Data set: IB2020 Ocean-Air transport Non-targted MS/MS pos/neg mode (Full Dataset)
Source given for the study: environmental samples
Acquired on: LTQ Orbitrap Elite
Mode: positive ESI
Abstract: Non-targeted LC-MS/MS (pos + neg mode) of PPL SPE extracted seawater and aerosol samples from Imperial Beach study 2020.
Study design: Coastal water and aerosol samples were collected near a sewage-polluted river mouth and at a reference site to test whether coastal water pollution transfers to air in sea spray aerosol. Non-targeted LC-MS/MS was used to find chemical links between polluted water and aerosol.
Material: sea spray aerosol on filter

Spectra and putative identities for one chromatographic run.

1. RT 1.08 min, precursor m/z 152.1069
107.9591 1
108.0803 2 C7H10N+ loss of C2H4O
117.0701 1 C9H9+ loss of H2O + NH3
124.0757 1 C7H10NO+ loss of C2H4
124.1124 1 C8H14N+ loss of CO
128.9861 1
134.0961 4 C9H12N+ loss of H2O
135.0805 1 C9H11O+ loss of NH3
152.1066 100 C9H14NO+ (precursor)
Composition C9H14NO+; not identified further. Estimated probability 1.00.
Candidates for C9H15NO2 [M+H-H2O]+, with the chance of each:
- 2-(2,3,5,6,7,8-hexahydro-1H-pyrrolizin-1-yl)acetic acid, O=C(O)CC1CCN2CCCC12, p=0.16
- other, p=0.84

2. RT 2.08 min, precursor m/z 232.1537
70.0647 6 C4H8N+
86.0597 2
88.0752 100 C4H10NO+
97.0646 1
154.1222 2
172.1331 3
196.1327 1
214.1432 3
232.1540 62 C11H22NO4+ (precursor)
Composition C11H22NO4+; not identified further. Estimated probability 0.99.

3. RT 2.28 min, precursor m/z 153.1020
95.0489 1
123.0914 9 C7H11N2+ loss of CH2O
125.0594 1
135.0914 18 C8H11N2+ loss of H2O
153.1019 100 C8H13N2O+ (precursor)
Likely formula C8H12N2O ([M+H]+, ion C8H13N2O+). Estimated probability 0.92.
Candidates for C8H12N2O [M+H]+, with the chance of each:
- CCc1nc(CO)cnc1C (in silico), p=0.10
- CCc1cncc(CCO)n1 (in silico), p=0.04
- CCc1cnc(CCO)cn1 (in silico), p=0.04
- other, p=0.82

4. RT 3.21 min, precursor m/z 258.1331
58.0653 5 C3H8N+
74.0602 2
83.9214 2
88.0753 10 C4H10NO+
99.0435 37 C5H7O2+
100.0753 25 C5H10NO+
118.0858 9 C5H12NO2+
140.0696 3
141.0543 37 C7H9O3+
142.0858 17 C7H12NO2+
152.1054 4
166.1219 26 C10H16NO+ loss of C2H4O4
180.1014 72 C10H14NO2+ loss of C2H6O3
184.1326 35 C10H18NO2+ loss of C2H2O3
194.1158 3
198.1119 100 C10H16NO3+ loss of C2H4O2
198.1467 4
216.1210 5
222.1109 5 C12H16NO3+ loss of 2 H2O
222.1471 5
240.1241 9
240.1586 32
Likely formula C12H19NO5 ([M+H]+, ion C12H20NO5+). Estimated probability 0.73.

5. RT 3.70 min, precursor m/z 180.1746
81.0694 4 C6H9+ loss of C6H13N
83.0856 1 C6H11+ loss of C6H11N
98.0961 2 C6H12N+ loss of C6H10
100.1116 5 C6H14N+ loss of C6H8
106.0651 1
120.0808 1
138.0916 1
152.0701 1
152.0800 1
152.1070 1
162.0544 1
162.0915 1
162.1273 4
180.1741 100 C12H22N+ (precursor)
Composition C12H22N+; not identified further. Estimated probability 0.96.

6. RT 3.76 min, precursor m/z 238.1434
107.0848 2 C8H11+
108.0798 1 C7H10N+
109.1005 1 C8H13+
135.0801 1 C9H11O+
139.0746 1 C8H11O2+ loss of C5H9NO
140.0703 2 C7H10NO2+ loss of C6H10O
150.0906 1 C9H12NO+ loss of C4H8O2
152.1063 3 C9H14NO+ loss of C4H6O2
154.0488 2 C7H8NO3+ loss of C6H12
164.1426 4 C11H18N+ loss of C2H2O3
170.1165 1 C9H16NO2+ loss of C4H4O
178.1213 1 C11H16NO+ loss of C2H4O2
192.1375 8 C12H18NO+ loss of CH2O2
194.1165 1 C11H16NO2+ loss of C2H4O
194.1530 2 C12H20NO+ loss of CO2
196.1326 2 C11H18NO2+ loss of C2H2O
206.1168 1 C12H16NO2+ loss of CH4O
210.1482 3 C12H20NO2+ loss of CO
220.0944 2
220.1301 4
220.1688 4
238.1424 100 C13H20NO3+ (precursor)
Composition C13H20NO3+; not identified further. Estimated probability 0.99.

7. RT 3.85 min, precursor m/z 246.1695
58.0654 6 C3H8N+
70.0648 14 C4H8N+
71.0684 5
76.0752 9 C3H10NO+
98.0594 3
120.0802 13 C8H10N+
121.0837 13
122.0593 4
125.0954 5 C8H13O+
133.0274 4
154.0722 4
170.1169 4
184.7880 3
186.1479 6 C10H20NO2+ loss of C2H4O2
189.1118 3
210.1480 20 C12H20NO2+ loss of 2 H2O
218.0802 6
218.1363 13
228.0645 3
228.1003 10
228.1586 100 C12H22NO3+ loss of H2O
246.1665 18 C12H24NO4+ (precursor)
Composition C12H24NO4+; not identified further. Estimated probability 1.00.

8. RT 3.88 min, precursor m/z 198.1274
91.0538 100 C7H7+
106.0647 6 C7H8N+ loss of C7H8
181.1007 15 C14H13+ loss of NH3
198.1270 49 C14H16N+ (precursor)
Composition C14H16N+; not identified further. Estimated probability 1.00.

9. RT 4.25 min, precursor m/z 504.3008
59.0492 2
73.0280 96 C3H5O2+
73.0644 2
87.0436 12 C4H7O2+
89.0593 91 C4H9O2+
103.0381 2
103.0746 4
107.0698 9 C4H11O3+
117.0542 16 C5H9O3+
117.0905 4 C6H13O2+
130.0856 2
131.0697 5 C6H11O3+
133.0856 100 C6H13O3+
151.0964 2
161.0798 6 C7H13O4+
175.0972 3
177.1116 26 C8H17O4+
184.1422 2
205.1067 13 C9H17O5+
221.1396 2
239.1513 2
283.1776 3
Likely formula C21H42O12 ([M+NH4]+, ion C21H46NO12+). Estimated probability 0.92.

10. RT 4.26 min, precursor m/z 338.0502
146.0233 3
147.0312 2
162.0542 4
174.0181 4
190.0497 2
192.0286 2
202.0123 2
218.0074 2
219.0154 1
220.0249 1
233.0297 1
246.0027 2
262.0338 100 C12H8NO6+ loss of C2H4O3
264.0125 2
264.0486 1
273.9973 24
276.0508 2
292.0074 3
306.0235 37 C13H8NO8+ loss of CH4O
320.0387 6 C14H10NO8+ loss of H2O
324.0344 1
338.0517 2 C14H12NO9+ (precursor)
Formula only (level 4): C14H11NO9, [M+H]+.

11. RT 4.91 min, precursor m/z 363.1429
151.0743 1 C9H11O2+
163.0379 1 C9H7O3+
167.0700 7 C9H11O3+
177.0536 2 C10H9O3+
181.0490 16 C9H9O4+
181.0855 15 C10H13O3+
195.0650 3 C10H11O4+
195.1091 1
209.0437 1 C10H9O5+
209.0788 1
257.0808 1 C15H13O4+
299.0898 2 C17H15O5+ loss of C2H8O2
303.1208 1 C17H19O5+ loss of C2H4O2
316.0938 8 C17H16O6+•
317.1738 1
319.1511 2
331.0802 1
331.1161 12 C18H19O6+ loss of CH4O
332.1244 2 C18H20O6+•
345.1298 3
345.1684 1
363.1407 100 C19H23O7+ (precursor)
Composition C19H23O7+; not identified further. Estimated probability 1.00.

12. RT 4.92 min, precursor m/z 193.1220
105.0694 2 C8H9+ loss of C4H8O2
107.0846 2 C8H11+ loss of C4H6O2
119.0853 3 C9H11+ loss of C3H6O2
123.0800 2 C8H11O+ loss of C4H6O
133.0280 5
133.0644 3 C9H9O+ loss of C3H8O
133.1006 10 C10H13+ loss of C2H4O2
135.0800 5 C9H11O+ loss of C3H6O
137.0594 3 C8H9O2+ loss of C4H8
137.0957 2 C9H13O+ loss of C3H4O
147.0799 7 C10H11O+ loss of C2H6O
147.1162 11 C11H15+ loss of CH2O2
149.0953 2 C10H13O+ loss of C2H4O
151.0747 4 C9H11O2+ loss of C3H6
151.1113 6 C10H15O+ loss of C2H2O
165.0537 3
165.0904 6 C10H13O2+ loss of C2H4
165.1267 8 C11H17O+ loss of CO
175.0376 2
175.0747 8
175.1112 12 C12H15O+ loss of H2O
193.1212 100 C12H17O2+ (precursor)
Composition C12H17O2+; not identified further. Estimated probability 1.00.

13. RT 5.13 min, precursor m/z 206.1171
160.1116 100 C11H14N+ loss of CH2O2
164.1057 2
188.1064 76 C12H14NO+ loss of H2O
206.1160 39 C12H16NO2+ (precursor)
Likely formula C12H15NO2 ([M+H]+, ion C12H16NO2+). Estimated probability 0.95.

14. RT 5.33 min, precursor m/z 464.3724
58.0627 4
58.0655 26 C3H8N+
81.0695 6 C6H9+
84.0802 7 C5H10N+
95.0853 2 C7H11+
101.9646 2
104.1061 6 C5H14NO+
114.0511 2
123.1164 40 C9H15+
140.1430 58 C9H18N+
169.1131 2
171.9334 2
183.9315 2
184.0726 13 C9H12O4+•
185.1169 2
203.1268 3 C10H19O4+
293.7857 2
342.2625 9 C19H36NO4+
418.2193 2
425.4501 2
432.1657 2
464.3718 100 C28H50NO4+ (precursor)
Composition C28H50NO4+; not identified further. Estimated probability 0.99.

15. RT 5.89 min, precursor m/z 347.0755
165.0890 1
193.0845 1
233.0772 1
283.1690 1
287.0909 1
287.1246 5
289.1409 1
297.0365 2
301.1043 1
301.1408 1
301.1776 2
303.1567 1
314.0410 5 C16H10O7+•
315.0827 1
315.1205 1
317.0288 2 C15H9O8+ loss of C2H6
329.1004 1
329.1366 1
329.1714 3
331.0444 4 C16H11O8+ loss of CH4
332.0514 18 C16H12O8+•
347.0751 100 C17H15O8+ (precursor)
Likely formula C17H14O8 ([M+H]+, ion C17H15O8+). Estimated probability 0.98.

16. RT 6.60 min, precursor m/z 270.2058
83.0855 1
98.0960 1
100.1117 7 C6H14N+
107.0850 1
124.1117 1
126.0908 2
152.1066 20 C9H14NO+
153.0902 2
170.1171 100 C9H16NO2+
224.2009 3
242.0560 1
252.1952 51 C15H26NO2+ loss of H2O
252.2297 6
Likely formula C15H27NO3 ([M+H]+, ion C15H28NO3+). Estimated probability 0.97.

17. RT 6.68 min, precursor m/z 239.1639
71.0488 5 C4H7O+
95.0849 3 C7H11+
109.0643 7 C7H9O+
111.0801 3 C7H11O+
119.0849 3 C9H11+
121.1007 4 C9H13+
123.0801 28 C8H11O+
133.1007 5 C10H13+
137.0958 3 C9H13O+
139.0752 3 C8H11O2+
151.1113 6 C10H15O+ loss of C4H8O2
175.1477 10 C13H19+ loss of CH2O2 + H2O
179.1060 3 C11H15O2+ loss of C3H8O
185.1326 3
193.1581 5 C13H21O+ loss of CH2O2
203.1423 5 C14H19O+ loss of 2 H2O
211.0748 5
211.1117 3
211.1690 8
221.1162 4
221.1530 28 C14H21O2+ loss of H2O
239.1629 100 C14H23O3+ (precursor)
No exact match. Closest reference: 5-hydroxyculmorin, CC1(C)C(O)CCC2(C)C3C(O)CC2(C)C(O)C31 ([M+H-H2O]+ 237.1849), shifted by +1.9793 (+O -CH2). Ion formula C14H23O3+. The formula is firmer than the structure.

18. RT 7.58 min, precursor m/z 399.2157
67.0538 7 C5H7+
83.0851 5 C6H11+
95.0849 4 C7H11+
97.1007 14 C7H13+
107.0851 4 C8H11+
109.1007 37 C8H13+
119.0851 5 C9H11+
125.0958 34 C8H13O+
135.0795 4 C9H11O+
137.0959 4 C9H13O+
143.1061 4
153.0907 4 C9H13O2+
155.1063 9 C9H15O2+
171.1010 9 C9H15O3+
173.1167 17 C9H17O3+
185.0957 100 C13H13O+
189.1117 37 C9H17O4+
199.1115 7 C14H15O+
227.1272 10 C12H19O4+
229.1404 5
239.1788 5 C18H23+
281.1894 17 C20H25O+
Composition C24H31O5+; not identified further. Estimated probability 0.97.

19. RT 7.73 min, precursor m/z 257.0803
131.0489 9 C9H7O+
151.0385 1 C8H7O3+
153.0180 11 C7H5O4+
171.0287 2
173.0591 1 C11H9O2+ loss of C4H4O2
191.0695 1 C11H11O3+ loss of C4H2O
215.0677 1
239.1061 1
239.1423 1
257.0801 100 C15H13O4+ (precursor)
[M+H]+ of Pinocembrin (C15H12O4); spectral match. O=C1CC(c2ccccc2)Oc2cc(O)cc(O)c21 Regioisomers cannot be ruled out by MS2.

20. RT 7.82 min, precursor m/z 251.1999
95.0851 4 C7H11+
109.1007 3 C8H13+
113.0957 5 C7H13O+
119.0850 2 C9H11+
121.1007 2 C9H13+
133.1008 2 C10H13+
135.1165 2 C10H15+
137.0957 13 C9H13O+
149.1321 2 C11H17+
155.1062 21 C9H15O2+ loss of C7H12
161.1320 2
173.1320 4 C13H17+ loss of C3H10O2
175.1476 8 C13H19+ loss of C3H8O2
177.1268 2 C12H17O+ loss of C4H10O
189.1631 3 C14H21+ loss of C2H6O2
191.1426 10 C13H19O+ loss of C3H8O
191.1787 6 C14H23+ loss of C2H4O2
193.1582 5 C13H21O+ loss of C3H6O
215.1788 9 C16H23+ loss of 2 H2O
233.1532 3
233.1893 41 C16H25O+ loss of H2O
251.1997 100 C16H27O2+ (precursor)
Likely formula C16H26O2 ([M+H]+, ion C16H27O2+). Estimated probability 0.77.

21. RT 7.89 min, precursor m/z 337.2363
109.1012 10 C8H13+
123.1171 8 C9H15+
133.1009 8 C10H13+
149.0958 8 C10H13O+
151.1106 8 C10H15O+
167.1065 8 C10H15O2+
181.0471 11
193.1212 11 C12H17O2+
195.0997 9
201.1640 12 C15H21+
231.1380 8
251.1257 11
283.2047 25 C20H27O+ loss of 3 H2O
291.1024 7
291.1949 9 C18H27O3+ loss of C2H6O
301.1782 9
301.2163 35
309.1459 8
319.1317 15
319.1901 14
319.2264 38 C20H31O3+ loss of H2O
337.2347 100 C20H33O4+ (precursor)
Composition C20H33O4+; not identified further. Estimated probability 1.00.

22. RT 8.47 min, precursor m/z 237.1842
95.0851 10 C7H11+
109.1009 11 C8H13+
119.0851 7 C9H11+
121.1009 13 C9H13+
123.0802 7 C8H11O+
135.1163 6 C10H15+
139.1115 6 C9H15O+ loss of C6H10O
159.1163 14 C12H15+ loss of C3H10O2
161.1322 17 C12H17+ loss of C3H8O2
163.1115 7 C11H15O+ loss of C4H10O
165.1268 7 C11H17O+ loss of C4H8O
175.1481 7 C13H19+ loss of C2H6O2
177.1272 8 C12H17O+ loss of C3H8O
177.1633 13 C13H21+ loss of C2H4O2
179.1428 24 C12H19O+ loss of C3H6O
191.1429 8 C13H19O+ loss of C2H6O
201.1634 25 C15H21+ loss of 2 H2O
209.0957 7
209.1319 6
219.1374 15
219.1739 37 C15H23O+ loss of H2O
237.1830 100 C15H25O2+ (precursor)
Composition C15H25O2+; not identified further. Estimated probability 1.00.

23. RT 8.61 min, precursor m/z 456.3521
71.0852 19 C5H11+
73.0647 4
87.0436 9 C4H7O2+
89.0593 94 C4H9O2+
95.0847 4 C7H11+
107.0700 9 C4H11O3+
107.0854 4
109.1008 4
113.1319 4
117.0539 5 C5H9O3+
117.0905 4 C6H13O2+
133.0855 100 C6H13O3+
151.1107 3
167.0685 4
177.1114 29 C8H17O4+
193.0828 6
211.0934 6
223.0942 4
239.1490 4 C10H23O6+
251.1239 5
283.1726 7
327.2011 16 C14H31O8+
Likely formula C22H46O8 ([M+NH4]+, ion C22H50NO8+). Estimated probability 0.96.
Candidates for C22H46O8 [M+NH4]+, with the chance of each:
- CCCCCCCCOCCOCCOCCOCCOCCOCCOCCO, p=0.47
- CCCCC(CC)COCCOCCOCCOCCOCCOCCOCCO, p=0.09
- other, p=0.44

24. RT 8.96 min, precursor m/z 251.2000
95.0850 12 C7H11+
107.0850 6 C8H11+
109.1006 8 C8H13+
119.0847 5 C9H11+
121.1006 9 C9H13+
123.1165 5 C9H15+
133.1005 5 C10H13+
135.1163 7 C10H15+
137.0957 14 C9H13O+
145.1011 5
147.1166 5 C11H15+
149.1320 7 C11H17+
173.1320 6 C13H17+ loss of C3H10O2
175.1479 6 C13H19+ loss of C3H8O2
191.1428 8 C13H19O+ loss of C3H8O
205.1575 6 C14H21O+ loss of C2H6O
209.1321 5
215.1791 12 C16H23+ loss of 2 H2O
223.1124 6
233.1537 15
233.1892 32 C16H25O+ loss of H2O
251.1990 100 C16H27O2+ (precursor)
Composition C16H27O2+; not identified further. Estimated probability 1.00.

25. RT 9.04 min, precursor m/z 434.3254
109.1010 2
112.1116 69 C7H14N+
137.0958 2
177.1272 6 C12H17O+
266.2117 2
284.2224 2
345.1665 2
398.3047 2
406.1236 2
416.3154 34 C26H42NO3+ loss of H2O
434.3251 100 C26H44NO4+ (precursor)
Composition C26H44NO4+; not identified further. Estimated probability 1.00.
